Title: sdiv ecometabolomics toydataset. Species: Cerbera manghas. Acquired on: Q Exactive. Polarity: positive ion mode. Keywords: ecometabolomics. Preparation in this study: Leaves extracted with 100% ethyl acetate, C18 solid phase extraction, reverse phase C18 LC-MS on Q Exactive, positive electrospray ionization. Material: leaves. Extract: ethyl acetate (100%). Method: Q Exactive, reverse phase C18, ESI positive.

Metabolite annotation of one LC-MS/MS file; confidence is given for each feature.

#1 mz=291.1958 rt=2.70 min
291.194/100% C18H27O3+ precursor
273.184/80% C18H25O2+ (loss of H2O)
145.101/35%
135.080/48% C9H11O+
131.086/32% C10H11+
119.086/37% C9H11+
105.070/42% C8H9+
93.070/43% C7H9+
91.055/35% C7H7+
81.070/56% C6H9+
Result: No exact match. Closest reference: FA 18:3;O2 ([M+H-H2O]+ 293.2111), shifted by -2.0157 (-H2). Ion formula C18H27O3+. The link is tentative.

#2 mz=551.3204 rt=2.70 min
373.237/48% C23H33O4+
355.227/85% C23H31O3+
337.216/91%
291.211/18% C22H27+
145.101/10%
99.045/18% C5H7O2+
87.045/10% C4H7O2+
85.029/100% C4H5O2+
83.050/10% C5H7O+
81.071/9% C6H9+
Result: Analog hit: Desglucouzarin | CC12CCC(OC3OC(CO)C(O)C(O)C3O)CC1CCC1C2CCC2(C)C(C3=CC(=O)OC3)CCC12O | [M+H]+ | delta +14.0157 | +CH2. Ion C30H47O9+, neutral C30H46O9. The formula is firmer than the structure.

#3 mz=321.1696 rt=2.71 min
321.170/56% C18H25O5+ precursor
303.159/19% C18H23O4+ (loss of H2O)
253.144/9% C14H21O4+ (loss of C4H4O)
237.114/4% C13H17O4+ (loss of C5H8O)
235.134/16% C14H19O3+ (loss of C4H6O2)
219.103/4%
95.087/4%
93.071/3%
81.071/3%
69.035/100% C4H5O+
Result: Likely formula C18H24O5 ([M+H]+, ion C18H25O5+).

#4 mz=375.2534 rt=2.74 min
375.253/100% C23H35O4+ precursor
357.242/88% C23H33O3+ (loss of H2O)
339.232/54% C23H31O2+ (loss of 2 H2O)
181.086/12%
161.133/11% C12H17+
121.101/14%
107.086/14% C8H11+
105.070/11% C8H9+
95.086/17% C7H11+
81.070/14% C6H9+
Result: Tentative: Digitoxigenin (C23H34O4, [M+H]+), CC12CCC(O)CC1CCC1C2CCC2(C)C(C3=CC(=O)OC3)CCC12O, or a close isomer.

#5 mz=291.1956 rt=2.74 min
291.195/100% C18H27O3+ precursor
273.184/57% C18H25O2+ (loss of H2O)
135.081/32% C9H11O+
131.085/26% C10H11+
119.086/29% C9H11+
109.065/26% C7H9O+
107.086/32% C8H11+
105.070/28% C8H9+
93.071/35% C7H9+
81.071/36% C6H9+
Result: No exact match. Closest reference: FA 18:2;O3 ([M+H-2H2O]+ 293.2111), shifted by -2.0157 (-H2). That gives C18H27O3+. The link is tentative.

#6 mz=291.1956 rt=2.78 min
291.196/100% C18H27O3+ precursor
273.185/87% C18H25O2+ (loss of H2O)
119.086/38% C9H11+
109.065/40% C7H9O+
105.071/38% C8H9+
93.071/47% C7H9+
91.055/35% C7H7+
81.071/60% C6H9+
79.055/36% C6H7+
67.055/37% C5H7+
Result: Composition C18H27O3+; not identified further.

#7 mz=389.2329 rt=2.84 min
389.234/68% C23H33O5+ precursor
371.222/100% C23H31O4+ (loss of H2O)
353.211/76% C23H29O3+ (loss of 2 H2O)
335.201/51% C23H27O2+ (loss of 3 H2O)
153.055/24% C8H9O3+
145.102/18%
125.060/24% C7H9O2+
107.086/20% C8H11+
93.071/20% C7H9+
81.071/19% C6H9+
Result: Composition C23H33O5+; not identified further.

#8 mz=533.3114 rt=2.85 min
373.238/21% C23H33O4+
355.227/52% C23H31O3+
337.216/21% C23H29O2+
153.055/18% C8H9O3+
125.060/15% C7H9O2+
99.045/17% C5H7O2+
87.045/13% C4H7O2+
85.066/16% C5H9O+
85.029/100% C4H5O2+
59.050/15% C3H7O+
Result: Likely formula C30H44O8 ([M+H]+, ion C30H45O8+).

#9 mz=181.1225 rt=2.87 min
181.123/100% C11H17O2+ precursor
163.112/20% C11H15O+ (loss of H2O)
145.101/6%
139.076/5% C8H11O2+ (loss of C3H6)
135.117/26%
121.102/9%
107.086/13% C8H11+ (loss of C3H6O2)
95.086/7% C7H11+ (loss of C4H6O2)
93.071/6% C7H9+ (loss of C4H8O2)
81.071/3% C6H9+
Result: [M+H]+ of Dihydroactinidiolide (C11H16O2); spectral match. C1(C)(C)CCCC2(C)OC(=O)C=C12

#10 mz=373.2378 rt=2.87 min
373.237/47% C23H33O4+ precursor
355.227/100% C23H31O3+ (loss of H2O)
337.216/50% C23H29O2+ (loss of 2 H2O)
201.164/45% C15H21+
159.117/21% C12H15+
155.071/41% C8H11O3+
153.055/67% C8H9O3+
145.101/21%
125.060/72% C7H9O2+
81.071/19% C6H9+
Result: Composition C23H33O4+; not identified further.

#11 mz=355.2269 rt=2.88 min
355.227/100% C23H31O3+ precursor
337.216/44% C23H29O2+ (loss of H2O)
201.164/32% C15H21+
175.148/18% C13H19+
155.071/31% C8H11O3+
153.055/65% C8H9O3+
125.060/74% C7H9O2+
107.086/18% C8H11+
93.071/23% C7H9+
81.071/24% C6H9+
Result: Composition C23H31O3+; not identified further.

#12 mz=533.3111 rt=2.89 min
533.315/16% C30H45O8+ precursor
373.239/22% C23H33O4+
355.227/49% C23H31O3+
337.217/22% C23H29O2+
153.055/15% C8H9O3+
125.060/13% C7H9O2+
99.045/17% C5H7O2+
85.066/15% C5H9O+
85.029/100% C4H5O2+
59.050/14% C3H7O+
Result: Likely formula C30H44O8 ([M+H]+, ion C30H45O8+).

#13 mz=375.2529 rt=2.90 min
375.252/12% C23H35O4+ precursor
357.243/25% C23H33O3+ (loss of H2O)
339.232/100% C23H31O2+ (loss of 2 H2O)
321.221/18% C23H29O+ (loss of 3 H2O)
293.225/15%
145.101/11%
135.117/19%
107.086/15% C8H11+
105.070/11% C8H9+
81.071/13% C6H9+
Result: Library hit: Digitoxigenin; C23H34O4; [M+H]+; CC12CCC(O)CC1CCC1C2CCC2(C)C(C3=CC(=O)OC3)CCC12O. Stereochemistry is not determined.

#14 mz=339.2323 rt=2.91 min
339.232/100% C23H31O2+ precursor
321.222/17% C23H29O+ (loss of H2O)
293.227/16% C22H29+ (loss of CH2O2)
159.117/13% C12H15+
135.117/27%
107.086/17% C8H11+
105.070/14% C8H9+
95.086/14% C7H11+
93.070/16% C7H9+
81.071/17% C6H9+
Result: Composition C23H31O2+; not identified further.

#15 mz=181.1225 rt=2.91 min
181.122/100% C11H17O2+ precursor
163.112/19% C11H15O+ (loss of H2O)
145.101/7%
139.076/4% C8H11O2+ (loss of C3H6)
135.117/24%
121.101/8%
116.972/4%
107.086/14% C8H11+ (loss of C3H6O2)
95.086/7% C7H11+ (loss of C4H6O2)
93.070/4% C7H9+ (loss of C4H8O2)
Result: [M+H]+, C11H16O2, CC1(C)CCCC2(C)OC(=O)C=C12, Dihydroactinidiolide [level 2]

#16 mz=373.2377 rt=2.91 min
373.237/100% C23H33O4+ precursor
355.226/99% C23H31O3+ (loss of H2O)
337.215/46% C23H29O2+ (loss of 2 H2O)
201.164/45% C15H21+
155.070/35% C8H11O3+
153.054/81% C8H9O3+
125.060/88% C7H9O2+
105.070/26% C8H9+
95.086/25% C7H11+
81.070/30% C6H9+
Result: Composition C23H33O4+; not identified further.

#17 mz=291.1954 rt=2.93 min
291.195/47% C18H27O3+ precursor
273.184/100% C18H25O2+ (loss of H2O)
161.096/30% C11H13O+
145.101/29%
131.086/29% C10H11+
119.086/33% C9H11+
105.070/26% C8H9+
93.070/27% C7H9+
91.055/24% C7H7+
81.070/26% C6H9+
Result: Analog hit: FA 18:2;O3 | [M+H-2H2O]+ | delta -2.0157 | -H2. Ion formula C18H27O3+. The link is tentative.

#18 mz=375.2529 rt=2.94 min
375.255/16% C23H35O4+ precursor
357.242/35% C23H33O3+ (loss of H2O)
339.232/100% C23H31O2+ (loss of 2 H2O)
321.219/17%
135.117/19%
121.101/16%
107.086/28% C8H11+
105.070/21% C8H9+
93.071/20% C7H9+
81.071/18% C6H9+
Result: Level 3: C23H34O4 | [M+H]+ | Digitoxigenin or isomer | OC12CCC(C3=CC(=O)OC3)C1(C)CCC1C2CCC2CC(O)CCC21C

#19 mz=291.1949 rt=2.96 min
291.196/50% C18H27O3+ precursor
273.185/100% C18H25O2+ (loss of H2O)
161.096/26% C11H13O+
149.096/26%
145.102/29%
131.086/31% C10H11+
119.086/34% C9H11+
105.070/28% C8H9+
93.070/28% C7H9+
81.071/35% C6H9+
Result: Level 3: related to the [M+H-H2O]+ ion of Prostaglandin A1, CCCCCC(O)C=CC1C=CC(=O)C1CCCCCCC(=O)O, with -C2H4 (-28.0313 Da). That gives C18H27O3+. The scaffold is a hypothesis.

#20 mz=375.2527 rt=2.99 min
375.253/21% C23H35O4+ precursor
357.242/53% C23H33O3+ (loss of H2O)
339.231/100% C23H31O2+ (loss of 2 H2O)
321.220/15% C23H29O+ (loss of 3 H2O)
145.101/17%
135.117/21%
133.101/17%
107.086/20% C8H11+
93.070/15% C7H9+
81.071/16% C6H9+
Result: Level 2: Digitoxigenin | C23H34O4 | [M+H]+ | CC12CCC(O)CC1CCC1C2CCC2(C)C(C3=CC(=O)OC3)CCC12O

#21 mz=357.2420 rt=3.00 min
357.243/100% C23H33O3+ precursor
339.232/35% C23H31O2+ (loss of H2O)
145.101/14%
119.086/14% C9H11+
111.045/25%
107.086/15% C8H11+
105.071/13% C8H9+
95.086/15% C7H11+
93.071/15% C7H9+
81.071/18% C6H9+
Result: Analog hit: Bufalin | CC12CCC(O)CC1CCC1C2CCC2(C)C(c3ccc(=O)oc3)CCC12O | [M+H]+ | delta -30.0106 | -CH2O. That gives C23H32O3 ([M+H]+). The formula is firmer than the structure. May be an in-source fragment of 18.

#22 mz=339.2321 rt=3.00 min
339.232/100% C23H31O2+ precursor
321.250/17%
303.233/15%
145.101/14%
135.117/23%
121.101/15%
107.086/19% C8H11+
95.086/18% C7H11+
93.070/17% C7H9+
81.071/17% C6H9+
Result: Composition C23H31O2+; not identified further. Likely class: Steroids and steroid derivatives. May be an in-source fragment.

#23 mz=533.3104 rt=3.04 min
373.236/22% C23H33O4+
355.226/66% C23H31O3+
337.215/23% C23H29O2+
201.163/15% C15H21+
155.070/14% C8H11O3+
153.055/17% C8H9O3+
125.060/15% C7H9O2+
99.044/16% C5H7O2+
85.065/16% C5H9O+
85.029/100% C4H5O2+
Result: Likely formula C30H44O8 ([M+H]+, ion C30H45O8+).

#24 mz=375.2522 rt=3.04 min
375.252/24% C23H35O4+ precursor
357.241/68% C23H33O3+ (loss of H2O)
339.231/100% C23H31O2+ (loss of 2 H2O)
159.117/19% C12H15+
145.101/22%
135.117/22%
133.101/22%
121.101/20%
107.086/21% C8H11+
93.070/18% C7H9+
Result: Level 2: Digitoxigenin | C23H34O4 | [M+H]+ | CC12CCC(O)CC1CCC1C2CCC2(C)C(C3=CC(=O)OC3)CCC12O A positional isomer or stereoisomer could give the same spectrum.

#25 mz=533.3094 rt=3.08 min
373.236/35% C23H33O4+
355.225/61%
337.216/19% C23H29O2+
201.163/27% C15H21+
155.070/20% C8H11O3+
153.054/44% C8H9O3+
125.060/36% C7H9O2+
99.044/18% C5H7O2+
85.065/16% C5H9O+
85.029/100% C4H5O2+
Result: Likely formula C30H44O8 ([M+H]+, ion C30H45O8+).

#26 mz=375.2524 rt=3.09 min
375.253/23% C23H35O4+ precursor
357.242/75% C23H33O3+ (loss of H2O)
339.232/100% C23H31O2+ (loss of 2 H2O)
321.221/17% C23H29O+ (loss of 3 H2O)
159.117/17% C12H15+
147.117/17%
145.101/17%
135.117/24%
133.101/23%
121.102/17%
Result: Putatively Digitoxigenin (C23H34O4, [M+H]+): CC12CCC(O)CC1CCC1C2CCC2(C)C(C3=CC(=O)OC3)CCC12O

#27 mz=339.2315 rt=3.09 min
339.232/100% C23H31O2+ precursor
321.222/19% C23H29O+ (loss of H2O)
293.226/16% C22H29+ (loss of CH2O2)
185.132/13% C14H17+
145.101/13%
135.117/23%
107.086/15% C8H11+
105.070/13% C8H9+
95.086/15% C7H11+
93.070/14% C7H9+
Result: Composition C23H31O2+; not identified further.

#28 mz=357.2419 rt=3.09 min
357.242/100% C23H33O3+ precursor
339.232/38% C23H31O2+ (loss of H2O)
147.117/13%
145.102/13%
133.101/13%
121.102/13%
111.045/18%
107.086/12% C8H11+
93.071/12% C7H9+
81.071/13% C6H9+
Result: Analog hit: 9-acetyl-17-hydroxy-10,14-dimethyl-20-oxahexacyclo[11.9.0.0<2,10>.0<4,9>.0<14, 19>.0<19,21>]docosane | CC(=O)C12CCCCC1CC1C3CC4OC45CC(O)CCC5(C)C3CCC12C | [M+H]+ | delta -30.0470 | -C2H6. So [M+H]+ of C23H32O3. The link is tentative. Co-elutes with 24, which gives this ion as a fragment: possibly formed in the source.

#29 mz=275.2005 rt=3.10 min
275.201/100% C18H27O2+ precursor
159.117/21% C12H15+
147.117/38%
145.101/27%
133.101/65%
131.086/20% C10H11+
119.086/48% C9H11+
105.070/64% C8H9+
91.055/40% C7H7+
81.071/20% C6H9+
Result: Composition C18H27O2+; not identified further. Likely class: Fatty Acyls.

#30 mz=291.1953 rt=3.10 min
291.195/36% C18H27O3+ precursor
273.185/100% C18H25O2+ (loss of H2O)
245.190/30% C17H25O+ (loss of CH2O2)
133.101/27%
119.086/26% C9H11+
105.070/22% C8H9+
93.070/27% C7H9+
91.055/24% C7H7+
81.071/27% C6H9+
79.055/23% C6H7+
Result: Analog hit: Prostaglandin A1 | CCCCCC(O)C=CC1C=CC(=O)C1CCCCCCC(=O)O | [M+H-H2O]+ | delta -28.0313 | -C2H4. Ion formula C18H27O3+. Treat the relationship as a lead only.
